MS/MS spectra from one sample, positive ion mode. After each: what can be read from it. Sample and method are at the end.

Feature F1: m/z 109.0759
strong (>30%): 42.034 [C2H4N+ (C4H5N lost)] 68.050 [C4H6N+ (C2H3N lost)] 109.075 [precursor]
medium (5-30%): 41.038 [C3H5+ (C3H4N2 lost)] 65.037 67.041 67.054 [C5H7+ (CH2N2 lost)] 69.046 [C3H5N2+ (C3H4 lost)] 80.050 [C5H6N+ (CH3N lost)] 81.055 82.052 92.048 94.051
weak (<5%): 55.043 69.083 80.075
Interpretation: Composition C6H9N2+; not identified further. Confidence 1.00. Eluted at 1930 s.

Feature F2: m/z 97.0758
strong (>30%): 56.050 [C3H6N+ (C2H3N lost)]
medium (5-30%): 68.013 69.045 [C3H5N2+ (C2H4 lost)] 70.065 [C4H8N+ (HCN lost)] 81.046 97.073
weak (<5%): 70.097 83.037
Interpretation: Composition C5H9N2+; not identified further. Confidence 1.00. Eluted at 1934 s.

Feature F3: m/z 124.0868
strong (>30%): 56.050 [C3H6N+ (C3H4N2 lost)] 83.061 [C4H7N2+ (C2H3N lost)] 124.087 [precursor]
medium (5-30%): 42.034 [C2H4N+ (C4H6N2 lost)] 66.034 [C4H4N+ (C2H6N2 lost)] 81.045 [C4H5N2+ (C2H5N lost)] 82.052 93.045 [C5H5N2+ (CH5N lost)] 96.068 97.075 [C5H9N2+ (HCN lost)] 107.061 [C6H7N2+ (NH3 lost)] 109.063
weak (<5%): 44.050 53.039 54.034 59.059 67.042 68.050 [C4H6N+ (C2H4N2 lost)] 70.065 80.050 95.059 [C5H7N2+ (CH3N lost)]
Interpretation: Composition C6H10N3+; not identified further. Confidence 1.00. Eluted at 1941 s.

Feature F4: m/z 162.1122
strong (>30%): 43.019 [C2H3O+] 58.029 [C2H4NO+] 60.081 [C3H10N+] 85.026 103.039 [C4H7O3+ (C3H9N lost)] 162.113 [precursor]
medium (5-30%): 57.033 [C3H5O+] 58.063 69.069 102.091 [C5H12NO+ (C2H4O2 lost)] 122.095 134.101
weak (<5%): 122.134
Interpretation: Composition C7H16NO3+; not identified further. Confidence 1.00. Eluted at 1943 s.

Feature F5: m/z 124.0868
strong (>30%): 56.050 [C3H6N+ (C3H4N2 lost)] 83.061 [C4H7N2+ (C2H3N lost)] 124.087 [precursor]
medium (5-30%): 42.034 [C2H4N+ (C4H6N2 lost)] 66.034 [C4H4N+ (C2H6N2 lost)] 68.051 80.050 [C5H6N+ (CH4N2 lost)] 81.045 [C4H5N2+ (C2H5N lost)] 82.053 95.060 [C5H7N2+ (CH3N lost)] 96.069 97.076 [C5H9N2+ (HCN lost)] 107.061 [C6H7N2+ (NH3 lost)]
weak (<5%): 44.050 53.039 54.034 67.041 69.046 70.065 93.045 [C5H5N2+ (CH5N lost)] 109.062
Interpretation: Composition C6H10N3+; not identified further. Confidence 1.00. Eluted at 1943 s.

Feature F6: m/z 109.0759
strong (>30%): 41.039 [C3H5+ (C3H4N2 lost)] 68.050 [C4H6N+ (C2H3N lost)] 109.076 [precursor]
medium (5-30%): 53.039 [C4H5+ (C2H4N2 lost)] 54.035 55.054 [C4H7+ (C2H2N2 lost)] 65.039 [C5H5+ (CH4N2 lost)] 69.047 79.054 92.053
weak (<5%): 41.065 82.061 93.054
Interpretation: Composition C6H9N2+; not identified further. Confidence 1.00. Eluted at 1966 s.

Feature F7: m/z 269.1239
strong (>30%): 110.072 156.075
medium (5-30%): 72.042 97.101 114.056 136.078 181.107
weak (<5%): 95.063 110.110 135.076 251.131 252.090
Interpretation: N-Acetyl-L-carnosine, C11H16N4O4, [M+H]+, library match (level 2). SMILES O=C(C)NCCC(=O)NC(Cc1cnc[nH]1)C(=O)O. Eluted at 1972 s.

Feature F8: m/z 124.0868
strong (>30%): 42.034 [C2H4N+ (C4H6N2 lost)] 56.050 [C3H6N+ (C3H4N2 lost)] 83.061 [C4H7N2+ (C2H3N lost)] 124.086 [precursor]
medium (5-30%): 54.035 [C3H4N+ (C3H6N2 lost)] 93.044 95.060 [C5H7N2+ (CH3N lost)] 96.068 109.061
weak (<5%): 41.040 66.032 69.044 70.065 80.050 [C5H6N+ (CH4N2 lost)] 81.044 [C4H5N2+ (C2H5N lost)] 82.062 97.076 [C5H9N2+ (HCN lost)] 107.059 [C6H7N2+ (NH3 lost)]
Interpretation: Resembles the [M+H]+ spectrum of 2,3,5-Trimethylpyrazine (Cc1cnc(C)c(C)n1, m/z 123.0917); the precursor differs by +N -CH. So [M+H]+ of C6H9N3. The scaffold is a hypothesis. Eluted at 1977 s.

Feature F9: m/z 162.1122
strong (>30%): 43.018 [C2H3O+] 54.035 60.081 [C3H10N+] 85.029 [C4H5O2+ (C3H11NO lost)] 102.092 [C5H12NO+ (C2H4O2 lost)] 103.039 [C4H7O3+ (C3H9N lost)] 162.111 [precursor]
medium (5-30%): 73.029 [C3H5O2+ (C4H11NO lost)] 82.052 147.087
weak (<5%): 57.032 120.078
Interpretation: Composition C7H16NO3+; not identified further. Confidence 1.00. Eluted at 1979 s.

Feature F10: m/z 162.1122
strong (>30%): 41.039 [C3H5+] 43.019 [C2H3O+] 60.081 [C3H10N+] 72.043 85.028 [C4H5O2+ (C3H11NO lost)] 102.092 [C5H12NO+ (C2H4O2 lost)] 103.038 [C4H7O3+ (C3H9N lost)] 162.113 [precursor]
medium (5-30%): 117.065 134.093
weak (<5%): 41.068 57.034 102.135
Interpretation: Composition C7H16NO3+; not identified further. Confidence 1.00. Eluted at 1983 s.

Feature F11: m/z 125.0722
strong (>30%): 42.034 [C2H4N+ (C4H5NO lost)] 56.050 [C3H6N+ (C3H3NO lost)] 84.045 [C4H6NO+ (C2H3N lost)] 125.070 [precursor]
medium (5-30%): 55.055 66.034 [C4H4N+ (C2H5NO lost)] 68.049 [C4H6N+ (C2H3NO lost)] 80.049 [C5H6N+ (CH3NO lost)] 81.052 81.069 84.062 96.070 110.065
weak (<5%): 41.039 [C3H5+ (C3H4N2O lost)] 42.059 43.017 107.061
Interpretation: Composition C6H9N2O+; not identified further. Confidence 0.91. Eluted at 1990 s.

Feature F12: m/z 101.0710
strong (>30%): 56.050 [C3H6N+ (CH3NO lost)] 84.044 [C4H6NO+ (NH3 lost)]
medium (5-30%): 41.039 [C3H5+ (CH4N2O lost)] 55.054
weak (<5%): 59.048
Interpretation: Composition C4H9N2O+; not identified further. Confidence 1.00. Eluted at 2000 s.

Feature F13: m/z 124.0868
strong (>30%): 42.034 [C2H4N+ (C4H6N2 lost)] 56.050 [C3H6N+ (C3H4N2 lost)] 83.060 [C4H7N2+ (C2H3N lost)] 124.087 [precursor]
medium (5-30%): 43.041 69.043 96.068 96.080 97.076 [C5H9N2+ (HCN lost)] 109.062
weak (<5%): 53.039 54.034 68.050 81.044 [C4H5N2+ (C2H5N lost)] 82.051 93.042 95.061 107.060
Interpretation: Composition C6H10N3+; not identified further. Confidence 1.00. Eluted at 2009 s.

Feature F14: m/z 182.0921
strong (>30%): 95.060 [C5H7N2+ (C3H5NO2 lost)] 109.076 [C6H9N2+ (C2H3NO2 lost)]
medium (5-30%): 67.042 68.049 [C4H6N+] 94.064 [C6H8N+ (C2H4N2O2 lost)] 110.069 119.060 [C7H7N2+ (CH5NO2 lost)] 136.087 [C7H10N3+ (CH2O2 lost)] 137.074 138.102 [C7H12N3+ (CO2 lost)] 182.091 [precursor]
weak (<5%): 55.053 [C4H7+] 83.060 [C4H7N2+ (C4H5NO2 lost)] 95.096 107.059 121.075 126.087 139.050
Interpretation: C8H12N3O2+; most likely C8H11N3O2 as [M+H]+. No structure assigned. Confidence 0.97. Eluted at 2010 s.
Chance of each structure for C8H11N3O2 [M+H]+: CC1NC(C(=O)O)Cc2[nH]cnc21 (0.36) | CC1(C(=O)O)Cc2nc[nH]c2CN1 (0.10) | CC1(C(=O)O)NCCc2[nH]cnc21 (0.04) | Cn1cnc2c1CC(C(=O)O)NC2 (0.03) | something else (0.47)

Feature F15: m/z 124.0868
strong (>30%): 42.035 [C2H4N+ (C4H6N2 lost)] 56.050 [C3H6N+ (C3H4N2 lost)] 83.060 [C4H7N2+ (C2H3N lost)] 124.087 [precursor]
medium (5-30%): 68.050 70.065 82.053 96.069 97.075 [C5H9N2+ (HCN lost)] 107.059 109.063
weak (<5%): 42.059 55.040 66.034 [C4H4N+ (C2H6N2 lost)] 80.049 [C5H6N+ (CH4N2 lost)]
Interpretation: Level 3: related to the [M+H]+ ion of 2,3,5-Trimethylpyrazine, Cc1cnc(C)c(C)n1, with +N -CH (+0.9952 Da). That gives C6H9N3 ([M+H]+). Treat the relationship as a lead only. Eluted at 2011 s.

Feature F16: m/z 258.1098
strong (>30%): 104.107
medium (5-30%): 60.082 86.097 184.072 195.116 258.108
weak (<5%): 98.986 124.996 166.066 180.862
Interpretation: No confident match or formula. Eluted at 2013 s.

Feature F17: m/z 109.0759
strong (>30%): 54.034 [C3H4N+ (C3H5N lost)] 65.039 [C5H5+ (CH4N2 lost)] 67.041 67.053 80.050 [C5H6N+ (CH3N lost)] 82.065 [C5H8N+ (HCN lost)] 93.056 109.075 [precursor]
medium (5-30%): 41.038 [C3H5+ (C3H4N2 lost)] 42.035 [C2H4N+ (C4H5N lost)] 55.054 [C4H7+ (C2H2N2 lost)] 66.033 [C4H4N+ (C2H5N lost)] 81.069 83.044
weak (<5%): 65.098 92.044
Interpretation: Composition C6H9N2+; not identified further. May be an in-source fragment. Confidence 1.00. Eluted at 2014 s.

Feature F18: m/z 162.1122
strong (>30%): 41.039 [C3H5+] 43.018 [C2H3O+] 57.033 [C3H5O+] 60.081 [C3H10N+] 85.028 [C4H5O2+ (C3H11NO lost)] 102.091 [C5H12NO+ (C2H4O2 lost)] 103.040 [C4H7O3+ (C3H9N lost)] 162.113 [precursor]
medium (5-30%): 98.061 118.064
weak (<5%): 41.065 57.063 85.064 85.075 146.045
Interpretation: Composition C7H16NO3+; not identified further. Confidence 1.00. Eluted at 2015 s.

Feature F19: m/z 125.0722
strong (>30%): 42.034 [C2H4N+ (C4H5NO lost)] 84.044 [C4H6NO+ (C2H3N lost)]
medium (5-30%): 66.033 [C4H4N+ (C2H5NO lost)] 69.043 80.051 80.975 85.028 125.071 [precursor]
weak (<5%): 43.017 [C2H3O+ (C4H6N2 lost)] 56.049 [C3H6N+ (C3H3NO lost)] 81.046 84.080 96.068 97.070 98.137
Interpretation: Composition C6H9N2O+; not identified further. Confidence 0.91. Eluted at 2035 s.

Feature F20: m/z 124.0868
strong (>30%): 42.034 [C2H4N+ (C4H6N2 lost)] 83.061 [C4H7N2+ (C2H3N lost)] 124.088 [precursor]
medium (5-30%): 53.039 [C4H5+ (C2H5N3 lost)] 56.050 [C3H6N+ (C3H4N2 lost)] 68.049 [C4H6N+ (C2H4N2 lost)] 71.008 81.057 82.051
weak (<5%): 56.082 66.033 68.082 79.052 96.067
Interpretation: Composition C6H10N3+; not identified further. Confidence 1.00. Eluted at 2042 s.

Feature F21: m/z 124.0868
strong (>30%): 42.034 [C2H4N+ (C4H6N2 lost)] 83.060 [C4H7N2+ (C2H3N lost)] 124.086 [precursor]
medium (5-30%): 56.049 [C3H6N+ (C3H4N2 lost)] 93.047 107.059 [C6H7N2+ (NH3 lost)] 109.062
weak (<5%): 81.054 83.097 97.075 108.080
Interpretation: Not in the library, but it fragments like 2,3,5-Trimethylpyrazine (Cc1cnc(C)c(C)n1) offset by +0.9952 = +N -CH. Formula C6H9N3, [M+H]+. The scaffold is a hypothesis. Eluted at 2043 s.

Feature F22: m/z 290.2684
strong (>30%): 242.247 [C15H32NO+ (CH4O2 lost)] 290.267 [precursor]
medium (5-30%): 44.051 56.050 [C3H6N+] 58.066 [C3H8N+] 62.982 74.060 [C3H8NO+] 85.101 [C6H13+] 88.077 118.086 [C5H12NO2+] 122.081 [C4H12NO3+] 123.116 [C9H15+] 159.102 [C8H15O3+] 228.227
weak (<5%): 63.007 85.024 122.120 131.005 210.218 233.118 243.079 243.150
Interpretation: Composition C16H36NO3+; not identified further. Confidence 0.99. Eluted at 2045 s.
Chance of each structure for C16H35NO3 [M+H]+: N,N-bis(2-hydroxyethyl)dodecan-1-amine oxide, CCCCCCCCCCCC[N+]([O-])(CCO)CCO (0.52) | something else (0.48)

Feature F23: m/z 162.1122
strong (>30%): 60.081 [C3H10N+ protonated trimethylamine] 85.028 [C4H5O2+ acylcarnitine marker] 103.040
medium (5-30%): 43.017 [C2H3O+] 57.034 [C3H5O+] 72.090 80.048 98.060 102.091 [C5H12NO+ (C2H4O2 lost)] 128.057
weak (<5%): 44.047
Interpretation: Putatively Carnitine (C7H16NO3, [M]+): [N+](C)(C)(C)CC(O)CC(=O)O. Eluted at 2047 s.

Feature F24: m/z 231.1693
strong (>30%): 70.065 [C4H8N+] 116.071 [C5H10NO2+] 173.128 [C8H17N2O2+ (C3H6O lost)]
medium (5-30%): 41.040 43.017 [C2H3O+] 58.066 [C3H8N+] 62.059 71.069 72.079 125.082 128.104
weak (<5%): 116.114 124.095 134.947
Interpretation: Composition C11H23N2O3+; not identified further. Confidence 0.98. Eluted at 2052 s.

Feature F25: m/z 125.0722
strong (>30%): 42.035 [C2H4N+ (C4H5NO lost)] 84.044 [C4H6NO+ (C2H3N lost)] 84.061 125.071 [precursor]
medium (5-30%): 41.037 43.018 [C2H3O+ (C4H6N2 lost)] 66.033 [C4H4N+ (C2H5NO lost)] 93.055 97.024 97.076 [C5H9N2+ (CO lost)] 98.984
weak (<5%): 93.087 96.057
Interpretation: Composition C6H9N2O+; not identified further. Confidence 0.91. Eluted at 2066 s.

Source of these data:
Organism: Homo sapiens
Mass spectrometer: 6545 Q-TOF LC/MS
Study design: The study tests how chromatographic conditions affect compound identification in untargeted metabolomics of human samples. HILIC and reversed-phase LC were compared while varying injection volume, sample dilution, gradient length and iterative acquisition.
Run details: dose: 5 uL injection
Data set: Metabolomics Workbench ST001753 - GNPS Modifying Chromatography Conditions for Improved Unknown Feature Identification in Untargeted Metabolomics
Keywords: GNPS
Repository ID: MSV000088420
